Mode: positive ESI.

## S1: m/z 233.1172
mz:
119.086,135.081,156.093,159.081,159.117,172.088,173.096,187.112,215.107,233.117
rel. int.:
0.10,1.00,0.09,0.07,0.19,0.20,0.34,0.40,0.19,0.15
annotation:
C9H11+,C9H11O+ (C5H6O2 lost),-,C11H11O+ (C3H6O2 lost),C12H15+ (C2H2O3 lost),C12H12O+•,C12H13O+ (C2H4O2 lost),C13H15O+ (CH2O2 lost),C14H15O2+ (H2O lost),precursor
-> Composition C14H17O3+; not identified further. CE 27.5.

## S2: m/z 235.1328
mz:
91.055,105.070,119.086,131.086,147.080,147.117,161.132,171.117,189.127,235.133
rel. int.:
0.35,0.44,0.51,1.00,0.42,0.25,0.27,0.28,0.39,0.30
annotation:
C7H7+,C8H9+,C9H11+,C10H11+,C10H11O+ (C4H8O2 lost),C11H15+ (C3H4O3 lost),C12H17+ (C2H2O3 lost),C13H15+ (CH2O2 + H2O lost),C13H17O+ (CH2O2 lost),precursor
-> Ion C14H19O3+, likely [M+H]+ of C14H18O3; structure open. CE 27.5.

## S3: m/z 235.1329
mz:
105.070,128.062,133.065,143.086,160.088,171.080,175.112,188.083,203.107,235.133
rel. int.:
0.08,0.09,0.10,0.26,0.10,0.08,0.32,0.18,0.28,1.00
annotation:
C8H9+,C10H8+•,C9H9O+,C11H11+ (C3H8O3 lost),C11H12O+•,C12H11O+ (C2H8O2 lost),C12H15O+ (C2H4O2 lost),C12H12O2+•,C13H15O2+ (CH4O lost),precursor
-> Composition C14H19O3+; not identified further. CE 27.5.

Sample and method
Organism listed for the study: Schisandra chinensis
Mass spectrometer: Q Exactive
Title: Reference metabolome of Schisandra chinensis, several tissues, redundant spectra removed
